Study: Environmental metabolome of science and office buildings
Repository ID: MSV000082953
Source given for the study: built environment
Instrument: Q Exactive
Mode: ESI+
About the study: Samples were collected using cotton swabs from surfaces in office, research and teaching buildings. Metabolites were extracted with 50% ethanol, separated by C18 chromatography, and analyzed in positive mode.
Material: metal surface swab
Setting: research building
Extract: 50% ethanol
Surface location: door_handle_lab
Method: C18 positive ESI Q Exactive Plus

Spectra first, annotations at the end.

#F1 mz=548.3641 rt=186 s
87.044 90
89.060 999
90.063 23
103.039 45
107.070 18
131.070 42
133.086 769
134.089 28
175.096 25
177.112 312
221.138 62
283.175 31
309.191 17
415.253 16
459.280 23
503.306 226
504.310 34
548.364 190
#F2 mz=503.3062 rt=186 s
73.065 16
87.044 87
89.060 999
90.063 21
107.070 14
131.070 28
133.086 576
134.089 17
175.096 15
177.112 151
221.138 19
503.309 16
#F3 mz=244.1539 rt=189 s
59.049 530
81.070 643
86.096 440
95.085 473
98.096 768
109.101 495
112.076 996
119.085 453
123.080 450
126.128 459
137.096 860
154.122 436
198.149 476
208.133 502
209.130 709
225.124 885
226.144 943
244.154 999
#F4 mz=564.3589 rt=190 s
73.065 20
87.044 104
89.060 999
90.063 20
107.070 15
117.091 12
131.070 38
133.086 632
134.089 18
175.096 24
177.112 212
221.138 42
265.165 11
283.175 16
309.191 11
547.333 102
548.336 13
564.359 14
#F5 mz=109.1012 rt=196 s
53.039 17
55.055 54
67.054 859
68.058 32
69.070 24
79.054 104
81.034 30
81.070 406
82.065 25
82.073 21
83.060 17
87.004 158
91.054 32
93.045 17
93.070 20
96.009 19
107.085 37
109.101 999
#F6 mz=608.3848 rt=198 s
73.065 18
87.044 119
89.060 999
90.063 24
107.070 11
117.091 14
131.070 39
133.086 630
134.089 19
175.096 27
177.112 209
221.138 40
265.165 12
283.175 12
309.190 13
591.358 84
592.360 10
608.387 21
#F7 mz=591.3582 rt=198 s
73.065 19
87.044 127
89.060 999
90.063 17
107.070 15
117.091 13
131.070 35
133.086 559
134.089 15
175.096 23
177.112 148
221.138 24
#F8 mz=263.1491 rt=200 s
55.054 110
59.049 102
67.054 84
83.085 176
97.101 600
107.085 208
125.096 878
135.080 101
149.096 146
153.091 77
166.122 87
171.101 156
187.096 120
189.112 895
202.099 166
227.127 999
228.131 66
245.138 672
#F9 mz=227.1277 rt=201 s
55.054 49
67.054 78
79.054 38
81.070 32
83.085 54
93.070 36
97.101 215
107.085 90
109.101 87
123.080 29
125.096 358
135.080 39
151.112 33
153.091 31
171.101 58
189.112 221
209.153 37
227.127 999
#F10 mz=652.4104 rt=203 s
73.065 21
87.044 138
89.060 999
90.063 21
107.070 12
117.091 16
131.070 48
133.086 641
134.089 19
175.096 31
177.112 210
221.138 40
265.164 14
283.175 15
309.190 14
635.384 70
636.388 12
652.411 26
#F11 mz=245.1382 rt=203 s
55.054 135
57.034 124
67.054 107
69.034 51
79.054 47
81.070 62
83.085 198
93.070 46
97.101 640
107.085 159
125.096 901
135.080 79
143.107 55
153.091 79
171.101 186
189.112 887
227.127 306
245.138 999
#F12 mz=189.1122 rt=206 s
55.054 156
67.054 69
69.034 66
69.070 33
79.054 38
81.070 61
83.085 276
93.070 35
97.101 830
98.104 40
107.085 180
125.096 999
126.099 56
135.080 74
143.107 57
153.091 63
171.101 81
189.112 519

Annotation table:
F1 (548.3641): Likely formula C24H50O12 ([M+NH4]+, ion C24H54NO12+). Class: Organooxygen compounds. Confidence 0.94.
Peak formulas, by exact mass: 548.364 C24H54NO12+ (precursor); 503.306 C22H47O12+ loss of C2H7N; 221.138 C10H21O5+; 177.112 C8H17O4+; 133.086 C6H13O3+; 131.070 C6H11O3+; 103.039 C4H7O3+; 89.060 C4H9O2+; 87.044 C4H7O2+
Structure candidates for C24H50O12 [M+NH4]+, most likely first: CCOCCOCCOCCOCCOCCOCCOCCOCCOCCOCCOCCO (in silico) (13%); other (87%)
F2 (503.3062): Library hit: undecaethylene glycol; C22H46O12; [M+H]+; OCCOCCOCCOCCOCCOCCOCCOCCOCCOCCOCCO. Possibly an in-source product of F1.
Peak formulas, by exact mass: 503.309 C22H47O12+ (precursor); 221.138 C10H21O5+ (piece *CCOCCOCCOCCOCCO); 177.112 C8H17O4+ (piece *CCOCCOCCOCCO); 175.096 C8H15O4+; 133.086 C6H13O3+ (piece *CCOCCOCCO); 131.070 C6H11O3+; 107.070 C4H11O3+ (piece *OCCOCCO); 89.060 C4H9O2+ (piece *CCOCCO); 87.044 C4H7O2+
F3 (244.1539): Composition C12H22NO4+; not identified further. Confidence 0.95.
Peak formulas, by exact mass: 244.154 C12H22NO4+ (precursor); 226.144 C12H20NO3+ loss of H2O; 208.133 C12H18NO2+ loss of 2 H2O; 198.149 C11H20NO2+ loss of CH2O2; 154.122 C9H16NO+ loss of C3H6O3; 137.096 C9H13O+ loss of C3H9NO3; 126.128 C8H16N+ loss of C4H6O4; 123.080 C8H11O+ loss of C4H11NO3; 119.085 C9H11+ loss of C3H11NO4; 112.076 C6H10NO+ loss of C6H12O3; 109.101 C8H13+ loss of C4H9NO4; 98.096 C6H12N+ loss of C6H10O4; 95.085 C7H11+ loss of C5H11NO4; 86.096 C5H12N+ loss of C7H10O4; 81.070 C6H9+ loss of C6H13NO4; 59.049 C3H7O+ loss of C9H15NO3
F4 (564.3589): [M+NH4]+, C24H50O13, OCCOCCOCCOCCOCCOCCOCCOCCOCCOCCOCCOCCO, dodecaethylene glycol [level 2].
Peak formulas, by exact mass: 564.359 C24H54NO13+ (precursor); 547.333 C24H51O13+ loss of NH3; 309.191 C14H29O7+ (piece *CCOCCOCCOCCOCCOCCOCCO); 265.165 C12H25O6+ (piece *CCOCCOCCOCCOCCOCCO); 221.138 C10H21O5+ (piece *CCOCCOCCOCCOCCO); 177.112 C8H17O4+ (piece *CCOCCOCCOCCO); 175.096 C8H15O4+; 133.086 C6H13O3+ (piece *CCOCCOCCO); 131.070 C6H11O3+; 117.091 C6H13O2+; 89.060 C4H9O2+ (piece *CCOCCO); 87.044 C4H7O2+; 73.065 C4H9O+
F5 (109.1012): Composition C8H13+; not identified further. May be an in-source fragment. Confidence 1.00.
Peak formulas, by exact mass: 109.101 C8H13+ (precursor); 81.070 C6H9+ loss of C2H4; 79.054 C6H7+ loss of C2H6; 67.054 C5H7+ loss of C3H6; 55.055 C4H7+ loss of C4H6
F6 (608.3848): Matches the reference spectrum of HO-PEG13-OH. Formula C26H54O14, ion [M+NH4]+, structure OCCOCCOCCOCCOCCOCCOCCOCCOCCOCCOCCOCCOCCO.
Peak formulas, by exact mass: 608.387 C26H58NO14+ (precursor); 309.190 C14H29O7+ (piece *CCOCCOCCOCCOCCOCCOCCO); 265.165 C12H25O6+ (piece *CCOCCOCCOCCOCCOCCO); 221.138 C10H21O5+ (piece *CCOCCOCCOCCOCCO); 177.112 C8H17O4+ (piece *CCOCCOCCOCCO); 133.086 C6H13O3+ (piece *CCOCCOCCO); 117.091 C6H13O2+; 89.060 C4H9O2+ (piece *CCOCCO); 87.044 C4H7O2+; 73.065 C4H9O+
F7 (591.3582): HO-PEG13-OH, C26H54O14, [M+H]+, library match (level 2). SMILES OCCOCCOCCOCCOCCOCCOCCOCCOCCOCCOCCOCCOCCO.
Peak formulas, by exact mass: 221.138 C10H21O5+ (piece *CCOCCOCCOCCOCCO); 177.112 C8H17O4+ (piece *CCOCCOCCOCCO); 175.096 C8H15O4+; 133.086 C6H13O3+ (piece *CCOCCOCCO); 131.070 C6H11O3+; 117.091 C6H13O2+; 89.060 C4H9O2+ (piece *CCOCCO); 87.044 C4H7O2+
F8 (263.1491): Level 3: C12H22O6 | [M+H]+ | MG 9:1;O2 or isomer.
Peak formulas, by exact mass: 245.138 C12H21O5+ loss of H2O; 227.127 C12H19O4+ loss of 2 H2O; 189.112 C9H17O4+ loss of C3H6O2; 171.101 C9H15O3+ loss of C3H8O3; 153.091 C9H13O2+ loss of C3H10O4; 135.080 C9H11O+ loss of C3H12O5; 125.096 C8H13O+ loss of C4H10O5; 107.085 C8H11+ loss of C4H12O6; 97.101 C7H13+ loss of C5H10O6; 83.085 C6H11+ loss of C6H12O6; 67.054 C5H7+ loss of C7H16O6; 55.054 C4H7+
F9 (227.1277): Composition C12H19O4+; not identified further.
Peak formulas, by exact mass: 227.127 C12H19O4+ (precursor); 189.112 C9H17O4+ loss of C3H2; 171.101 C9H15O3+ loss of C3H4O; 153.091 C9H13O2+ loss of C3H6O2; 151.112 C10H15O+ loss of C2H4O3; 135.080 C9H11O+ loss of C3H8O3; 125.096 C8H13O+ loss of C4H6O3; 123.080 C8H11O+ loss of C4H8O3; 109.101 C8H13+ loss of C4H6O4; 107.085 C8H11+ loss of C4H8O4; 97.101 C7H13+ loss of C5H6O4; 93.070 C7H9+ loss of C5H10O4; 83.085 C6H11+ loss of C6H8O4; 81.070 C6H9+ loss of C6H10O4; 79.054 C6H7+ loss of C6H12O4; 67.054 C5H7+ loss of C7H12O4; 55.054 C4H7+ loss of C8H12O4
F10 (652.4104): Tentative: HO-PEG14-OH (C28H58O15, [M+NH4]+), C(COCCOCCOCCO)OCCOCCOCCOCCOCCOCCOCCOCCOCCOCCO, or a close isomer.
Peak formulas, by exact mass: 652.411 C28H62NO15+ (precursor); 221.138 C10H21O5+; 177.112 C8H17O4+; 175.096 C8H15O4+; 133.086 C6H13O3+; 131.070 C6H11O3+; 117.091 C6H13O2+; 89.060 C4H9O2+; 87.044 C4H7O2+; 73.065 C4H9O+
F11 (245.1382): Composition C12H21O5+; not identified further.
Peak formulas, by exact mass: 245.138 C12H21O5+ (precursor); 227.127 C12H19O4+ loss of H2O; 189.112 C9H17O4+ loss of C3H4O; 171.101 C9H15O3+ loss of C3H6O2; 153.091 C9H13O2+ loss of C3H8O3; 143.107 C8H15O2+ loss of C4H6O3; 135.080 C9H11O+ loss of C3H10O4; 125.096 C8H13O+ loss of C4H8O4; 107.085 C8H11+ loss of C4H10O5; 97.101 C7H13+ loss of C5H8O5; 93.070 C7H9+ loss of C5H12O5; 83.085 C6H11+ loss of C6H10O5; 81.070 C6H9+ loss of C6H12O5; 79.054 C6H7+ loss of C6H14O5; 69.034 C4H5O+ loss of C8H16O4; 67.054 C5H7+ loss of C7H14O5; 57.034 C3H5O+ loss of C9H16O4; 55.054 C4H7+ loss of C8H14O5
F12 (189.1122): Neutral formula C9H16O4 ([M+H]+); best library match Azelaic acid, SMILES O=C(O)CCCCCCCC(=O)O. Lipid shorthand: FA 9:1;O2. Co-elutes with F11, which gives this ion as a fragment: possibly formed in the source.
Peak formulas, by exact mass: 189.112 C9H17O4+ (precursor); 171.101 C9H15O3+ loss of H2O; 153.091 C9H13O2+ loss of 2 H2O; 143.107 C8H15O2+ loss of CH2O2; 135.080 C9H11O+ loss of 3 H2O; 125.096 C8H13O+ loss of CH2O2 + H2O; 107.085 C8H11+ loss of CH6O4; 97.101 C7H13+ loss of C2H4O4; 93.070 C7H9+ loss of C2H8O4; 83.085 C6H11+ loss of C3H6O4; 81.070 C6H9+ loss of C3H8O4; 79.054 C6H7+ loss of C3H10O4; 69.070 C5H9+ loss of C4H8O4; 69.034 C4H5O+ loss of C5H12O3; 67.054 C5H7+ loss of C4H10O4; 55.054 C4H7+ loss of C5H10O4
